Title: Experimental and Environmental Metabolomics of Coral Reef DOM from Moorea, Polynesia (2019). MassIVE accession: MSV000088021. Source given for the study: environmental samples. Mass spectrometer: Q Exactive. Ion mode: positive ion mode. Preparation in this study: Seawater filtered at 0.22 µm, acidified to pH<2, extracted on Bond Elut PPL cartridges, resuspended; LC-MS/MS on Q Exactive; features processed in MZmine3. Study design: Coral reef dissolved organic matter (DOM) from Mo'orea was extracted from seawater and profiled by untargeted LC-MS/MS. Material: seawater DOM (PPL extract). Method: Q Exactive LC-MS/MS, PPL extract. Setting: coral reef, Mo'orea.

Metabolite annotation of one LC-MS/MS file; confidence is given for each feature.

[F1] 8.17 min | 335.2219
317.2112 -> I=1.000 C20H29O3+ loss of H2O
335.2215 -> I=0.543 C20H31O4+ precursor
305.2114 -> I=0.488 C19H29O3+ loss of CH2O
299.2004 -> I=0.465 C20H27O2+ loss of 2 H2O
243.1383 -> I=0.393
173.1327 -> I=0.350 C13H17+
219.1382 -> I=0.293 C14H19O2+
205.1225 -> I=0.290 C13H17O2+
95.0856 -> I=0.272 C7H11+
217.1227 -> I=0.254 C14H17O2+
159.1171 -> I=0.239 C12H15+
171.1170 -> I=0.231 C13H15+
81.0701 -> I=0.194 C6H9+
167.0705 -> I=0.189 C9H11O3+
199.1482 -> I=0.187 C15H19+
119.0857 -> I=0.183 C9H11+
281.1902 -> I=0.177 C20H25O+ loss of 3 H2O
109.1013 -> I=0.172 C8H13+
ID: Composition C20H31O4+; not identified further.

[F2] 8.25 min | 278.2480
233.1904 -> I=1.000 C16H25O+ loss of C2H7N
278.2487 -> I=0.542 C18H32NO+ precursor
163.1120 -> I=0.037
177.1276 -> I=0.026
ID: Composition C18H32NO+; not identified further. Likely class: Benzene and substituted derivatives.

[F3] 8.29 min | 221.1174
179.1068 -> I=1.000 C11H15O2+ loss of C2H2O
221.1174 -> I=0.512 C13H17O3+ precursor
97.0649 -> I=0.169 C6H9O+
161.0963 -> I=0.151 C11H13O+ loss of C2H4O2
151.1119 -> I=0.068 C10H15O+ loss of C3H2O2
133.1013 -> I=0.050 C10H13+ loss of C3H4O3
83.0494 -> I=0.041 C5H7O+
135.0441 -> I=0.034
121.0649 -> I=0.030
161.1325 -> I=0.027
119.0856 -> I=0.026
105.0700 -> I=0.025
175.1120 -> I=0.024
107.0856 -> I=0.022
203.1066 -> I=0.021
109.0649 -> I=0.020
ID: Composition C13H17O3+; not identified further.

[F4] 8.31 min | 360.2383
153.0912 -> I=1.000 C9H13O2+
155.1068 -> I=0.814 C9H15O2+
125.0962 -> I=0.490 C8H13O+
109.1013 -> I=0.414 C8H13+
171.1018 -> I=0.371 C9H15O3+
269.1751 -> I=0.309 C15H25O4+ loss of C3H9NO2
137.0962 -> I=0.287 C9H13O+
111.0442 -> I=0.218 C6H7O2+
111.1169 -> I=0.216 C8H15+
115.0755 -> I=0.150 C6H11O2+
127.1119 -> I=0.149 C8H15O+
343.2134 -> I=0.114
99.0806 -> I=0.109 C6H11O+
325.2036 -> I=0.097
95.0856 -> I=0.088 C7H11+
297.1479 -> I=0.078
173.1175 -> I=0.077 C9H17O3+
97.0285 -> I=0.057 C5H5O2+
ID: Composition C18H34NO6+; not identified further.

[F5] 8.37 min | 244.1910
212.1647 -> I=1.000 C12H22NO2+ loss of CH4O
149.1327 -> I=0.291 C11H17+ loss of C2H9NO3
166.1593 -> I=0.210 C11H20N+ loss of C2H6O3
167.1432 -> I=0.144 C11H19O+ loss of C2H7NO2
194.1541 -> I=0.098 C12H20NO+ loss of CH6O2
83.0857 -> I=0.081 C6H11+
81.0701 -> I=0.068 C6H9+
93.0700 -> I=0.066 C7H9+
107.0856 -> I=0.055 C8H11+
159.1171 -> I=0.054 C12H15+ loss of CH11NO3
184.1698 -> I=0.054 C11H22NO+ loss of C2H4O2
121.1013 -> I=0.041 C9H13+
177.1276 -> I=0.040
97.0649 -> I=0.038
111.0805 -> I=0.037
95.0856 -> I=0.037
135.1169 -> I=0.029
109.1013 -> I=0.028
ID: C13H26NO3+; most likely C13H25NO3 as [M+H]+. No structure assigned.

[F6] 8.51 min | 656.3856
99.0442 -> I=1.000 C5H7O2+
89.0599 -> I=0.228 C4H9O2+
133.0860 -> I=0.178 C6H13O3+
401.2176 -> I=0.059
99.0806 -> I=0.055 C6H11O+
143.0704 -> I=0.054 C7H11O3+
391.2334 -> I=0.038
81.0702 -> I=0.036
87.0442 -> I=0.033
231.1231 -> I=0.032
177.1125 -> I=0.028
ID: C30H58NO14+; most likely C30H54O14 as [M+NH4]+. No structure assigned. Likely class: Carboxylic acids and derivatives.

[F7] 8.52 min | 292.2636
292.2632 -> I=1.000 C19H34NO+ precursor
180.1384 -> I=0.133 C11H18NO+
135.0805 -> I=0.065 C9H11O+
247.2059 -> I=0.046 C17H27O+ loss of C2H7N
233.1903 -> I=0.016 C16H25O+ loss of C3H9N
113.1325 -> I=0.010 C8H17+
260.1289 -> I=0.006
191.1433 -> I=0.006 C13H19O+
232.1327 -> I=0.006
ID: C19H34NO+; most likely C19H33NO as [M+H]+. No structure assigned.

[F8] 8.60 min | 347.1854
347.1854 -> I=1.000 C20H27O5+ precursor
203.1069 -> I=0.768 C13H15O2+
329.1751 -> I=0.427 C20H25O4+ loss of H2O
157.1015 -> I=0.386 C12H13+
81.0702 -> I=0.368 C6H9+
231.1019 -> I=0.314 C14H15O3+
283.1696 -> I=0.311 C19H23O2+ loss of CH2O2 + H2O
161.0964 -> I=0.291 C11H13O+
187.0965 -> I=0.289 C9H15O4+
175.1121 -> I=0.270 C12H15O+
121.0649 -> I=0.268 C8H9O+
189.0912 -> I=0.257 C12H13O2+
145.1014 -> I=0.253 C11H13+
165.0551 -> I=0.247 C9H9O3+
185.0963 -> I=0.239 C13H13O+
311.1651 -> I=0.232 C20H23O3+ loss of 2 H2O
173.0964 -> I=0.227 C12H13O+
301.1797 -> I=0.227 C19H25O3+ loss of CH2O2
ID: Composition C20H27O5+; not identified further.

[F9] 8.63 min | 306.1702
289.1439 -> I=1.000 C17H21O4+ loss of NH3
243.1384 -> I=0.849 C16H19O2+ loss of CH5NO2
271.1333 -> I=0.535 C17H19O3+ loss of H2O + NH3
225.1280 -> I=0.432 C16H17O+ loss of CH7NO3
151.0756 -> I=0.417 C9H11O2+
93.0700 -> I=0.406 C7H9+
105.0700 -> I=0.298 C8H9+
197.1327 -> I=0.292 C15H17+
121.0649 -> I=0.269 C8H9O+
129.0184 -> I=0.158 C5H5O4+
157.1015 -> I=0.149 C12H13+
149.0600 -> I=0.134 C9H9O2+
147.0442 -> I=0.124 C9H7O2+
207.1172 -> I=0.124 C16H15+ loss of CH9NO4
175.0757 -> I=0.114 C11H11O2+
179.0706 -> I=0.107 C10H11O3+
107.0856 -> I=0.106 C8H11+
95.0857 -> I=0.104 C7H11+
ID: C17H24NO4+; most likely C17H20O4 as [M+NH4]+. No structure assigned.

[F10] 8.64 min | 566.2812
187.0967 -> I=1.000 C9H15O4+
155.0705 -> I=0.740 C8H11O3+
217.1074 -> I=0.498 C10H17O5+
359.1706 -> I=0.306 C17H27O8+
173.0811 -> I=0.265 C8H13O4+
345.1549 -> I=0.189 C16H25O8+
389.1811 -> I=0.147 C18H29O9+
111.0442 -> I=0.123 C6H7O2+
83.0494 -> I=0.044 C5H7O+
129.0547 -> I=0.043 C6H9O3+
531.2443 -> I=0.040
199.0966 -> I=0.031
127.0754 -> I=0.026
143.0705 -> I=0.025
115.0755 -> I=0.022
ID: C25H44NO13+; most likely C25H40O13 as [M+NH4]+. No structure assigned.

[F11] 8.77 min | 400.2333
273.1489 -> I=1.000 C17H21O3+
305.1751 -> I=0.609 C18H25O4+ loss of C2H9NO3
255.1383 -> I=0.579 C17H19O2+
227.1434 -> I=0.482
229.1590 -> I=0.464
245.1539 -> I=0.323
323.1858 -> I=0.259 C18H27O5+ loss of C2H7NO2
199.1483 -> I=0.185 C15H19+
287.1646 -> I=0.185 C18H23O3+
259.1695 -> I=0.165 C17H23O2+
291.1594 -> I=0.154 C17H23O4+
209.1331 -> I=0.151 C16H17+
185.1327 -> I=0.135 C14H17+
213.1276 -> I=0.130 C15H17O+
217.1587 -> I=0.089 C15H21O+
107.0857 -> I=0.086 C8H11+
157.1014 -> I=0.086 C12H13+
231.1383 -> I=0.083
ID: C20H34NO7+; most likely C20H30O7 as [M+NH4]+. No structure assigned.

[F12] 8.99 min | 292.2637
247.2059 -> I=1.000 C17H27O+ loss of C2H7N
292.2641 -> I=0.637 C19H34NO+ precursor
163.1119 -> I=0.486 C11H15O+
177.1275 -> I=0.149 C12H17O+
191.1432 -> I=0.143 C13H19O+
149.0962 -> I=0.074 C10H13O+
135.0806 -> I=0.049 C9H11O+
109.1012 -> I=0.039
95.0856 -> I=0.038
81.0701 -> I=0.033
121.0649 -> I=0.026
257.1542 -> I=0.023
123.1170 -> I=0.021
135.1169 -> I=0.021
ID: Composition C19H34NO+; not identified further. Likely class: Benzene and substituted derivatives.

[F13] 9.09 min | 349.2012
349.2010 -> I=1.000 C20H29O5+ precursor
203.1068 -> I=0.608 C13H15O2+
331.1908 -> I=0.406 C20H27O4+ loss of H2O
187.1120 -> I=0.272 C13H15O+
285.1848 -> I=0.257 C19H25O2+ loss of CH2O2 + H2O
121.0649 -> I=0.238 C8H9O+
215.1072 -> I=0.238 C14H15O2+
161.0963 -> I=0.230 C11H13O+
145.1014 -> I=0.228 C11H13+
157.1014 -> I=0.227 C12H13+
237.1488 -> I=0.221 C14H21O3+
165.0550 -> I=0.196 C9H9O3+
313.1803 -> I=0.188 C20H25O3+ loss of 2 H2O
173.0964 -> I=0.185 C12H13O+
233.1172 -> I=0.179 C14H17O3+
99.0806 -> I=0.170 C6H11O+
231.1019 -> I=0.170 C14H15O3+
303.1952 -> I=0.158 C19H27O3+ loss of CH2O2
ID: Composition C20H29O5+; not identified further.

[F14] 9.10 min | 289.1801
289.1807 -> I=1.000 C18H25O3+ precursor
197.1326 -> I=0.841 C15H17+ loss of C3H8O3
271.1694 -> I=0.484 C18H23O2+ loss of H2O
149.0600 -> I=0.406 C9H9O2+
229.1590 -> I=0.325 C16H21O+ loss of C2H4O2
211.1484 -> I=0.261 C16H19+ loss of C2H6O3
213.1277 -> I=0.229 C15H17O+ loss of C3H8O2
271.2830 -> I=0.202
239.1434 -> I=0.184 C17H19O+ loss of CH6O2
115.0755 -> I=0.181 C6H11O2+
169.1013 -> I=0.172 C13H13+
195.1172 -> I=0.163 C15H15+ loss of C3H10O3
257.1542 -> I=0.159 C17H21O2+ loss of CH4O
88.0759 -> I=0.158
105.0700 -> I=0.139 C8H9+
183.1170 -> I=0.136 C14H15+
129.0912 -> I=0.132 C7H13O2+
191.1067 -> I=0.127 C12H15O2+ loss of C6H10O
ID: Composition C18H25O3+; not identified further.

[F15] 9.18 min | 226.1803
226.1800 -> I=1.000 C13H24NO2+ precursor
180.1748 -> I=0.737 C12H22N+ loss of CH2O2
163.1483 -> I=0.359 C12H19+ loss of CH5NO2
81.0701 -> I=0.266 C6H9+
83.0857 -> I=0.240 C6H11+
95.0856 -> I=0.234 C7H11+
107.0856 -> I=0.198 C8H11+
121.1013 -> I=0.177 C9H13+
97.1013 -> I=0.158 C7H13+
208.1698 -> I=0.149 C13H22NO+ loss of H2O
181.1588 -> I=0.128 C12H21O+ loss of CH3NO
93.0700 -> I=0.116 C7H9+
198.1853 -> I=0.108
173.1327 -> I=0.099 C13H17+ loss of 2 H2O + NH3
91.0543 -> I=0.086 C7H7+
124.1122 -> I=0.076 C8H14N+
111.0806 -> I=0.075 C7H11O+
138.1279 -> I=0.064 C9H16N+ loss of C4H8O2
ID: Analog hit: Brassylic acid | O=C(O)CCCCCCCCCCCC(=O)O | [M+H-H2O]+ | delta -0.9840 | +HN -O. Ion formula C13H24NO2+. Most simply O replaced by NH (such as acid to amide), position undetermined. The scaffold is a hypothesis.

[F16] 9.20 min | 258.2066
226.1803 -> I=1.000 C13H24NO2+ loss of CH4O
180.1747 -> I=0.243 C12H22N+ loss of C2H6O3
163.1482 -> I=0.228 C12H19+ loss of C2H9NO3
181.1587 -> I=0.107 C12H21O+ loss of C2H7NO2
208.1696 -> I=0.104 C13H22NO+ loss of CH6O2
81.0701 -> I=0.100 C6H9+
173.1326 -> I=0.086 C13H17+ loss of CH11NO3
95.0856 -> I=0.079 C7H11+
107.0855 -> I=0.075 C8H11+
83.0857 -> I=0.070 C6H11+
121.1012 -> I=0.063 C9H13+
97.1012 -> I=0.059 C7H13+
198.1853 -> I=0.046 C12H24NO+ loss of C2H4O2
93.0699 -> I=0.039
97.0649 -> I=0.028
111.0805 -> I=0.027
131.0856 -> I=0.024
191.1432 -> I=0.023
ID: Composition C14H28NO3+; not identified further. Likely class: Fatty Acyls.

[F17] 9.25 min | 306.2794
306.2793 -> I=1.000 C20H36NO+ precursor
85.1013 -> I=0.197 C6H13+
180.1384 -> I=0.144 C11H18NO+
135.0805 -> I=0.056 C9H11O+
261.2216 -> I=0.053 C18H29O+ loss of C2H7N
127.1482 -> I=0.015 C9H19+
129.0183 -> I=0.015
177.1275 -> I=0.014 C12H17O+
225.1281 -> I=0.012
243.1387 -> I=0.011
163.1118 -> I=0.009 C11H15O+
289.1443 -> I=0.008
247.2060 -> I=0.008
151.0753 -> I=0.008
130.0217 -> I=0.007
271.1336 -> I=0.007
93.0700 -> I=0.005
ID: C20H36NO+; most likely C20H35NO as [M+H]+. No structure assigned.

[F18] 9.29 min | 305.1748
227.1432 -> I=1.000 C16H19O+ loss of C2H6O3
255.1381 -> I=0.609 C17H19O2+ loss of CH6O2
129.0182 -> I=0.608 C5H5O4+
209.1326 -> I=0.554 C16H17+ loss of C2H8O4
143.0856 -> I=0.497 C11H11+
195.1169 -> I=0.327 C15H15+
273.1486 -> I=0.309 C17H21O3+ loss of CH4O
199.1481 -> I=0.282 C15H19+
185.1324 -> I=0.279 C14H17+
131.0856 -> I=0.270 C10H11+
147.0804 -> I=0.266 C10H11O+
287.1644 -> I=0.262 C18H23O3+ loss of H2O
213.1274 -> I=0.254 C15H17O+ loss of C3H8O3
245.1537 -> I=0.241 C16H21O2+ loss of C2H4O2
105.0699 -> I=0.235 C8H9+
185.0808 -> I=0.221 C9H13O4+
157.1013 -> I=0.219 C12H13+
237.1275 -> I=0.200 C17H17O+ loss of CH8O3
ID: Composition C18H25O4+; not identified further.

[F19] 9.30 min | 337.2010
227.1433 -> I=1.000 C16H19O+
255.1382 -> I=0.876 C17H19O2+ loss of C2H10O3
287.1644 -> I=0.418 C18H23O3+ loss of CH6O2
209.1327 -> I=0.376 C16H17+
213.1276 -> I=0.358
273.1488 -> I=0.271 C17H21O3+ loss of C2H8O2
245.1538 -> I=0.209 C16H21O2+ loss of C3H8O3
199.1483 -> I=0.198 C15H19+
305.1749 -> I=0.174 C18H25O4+ loss of CH4O
131.0857 -> I=0.171 C10H11+
185.1326 -> I=0.164 C14H17+
143.0857 -> I=0.159 C11H11+
237.1276 -> I=0.159 C17H17O+
105.0700 -> I=0.144 C8H9+
157.1013 -> I=0.142 C12H13+
171.0806 -> I=0.133 C12H11O+
195.1171 -> I=0.127
183.1169 -> I=0.122 C14H15+
ID: Composition C19H29O5+; not identified further.

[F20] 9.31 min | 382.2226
273.1487 -> I=1.000 C17H21O3+
255.1382 -> I=0.931 C17H19O2+
305.1749 -> I=0.303 C18H25O4+ loss of C2H7NO2
213.0912 -> I=0.188
209.1327 -> I=0.176 C16H17+
227.1432 -> I=0.172
105.0700 -> I=0.163 C8H9+
291.1592 -> I=0.155 C17H23O4+ loss of C3H9NO2
211.1483 -> I=0.110
229.1589 -> I=0.106 C16H21O+
237.1276 -> I=0.083 C17H17O+
169.1013 -> I=0.082 C13H13+
215.1432 -> I=0.079 C15H19O+
245.1538 -> I=0.071 C16H21O2+
199.1482 -> I=0.070 C15H19+
189.0911 -> I=0.057 C12H13O2+
365.1962 -> I=0.050 C20H29O6+ loss of NH3
171.1380 -> I=0.049 C10H19O2+
ID: C20H32NO6+; most likely C20H28O6 as [M+NH4]+. No structure assigned.
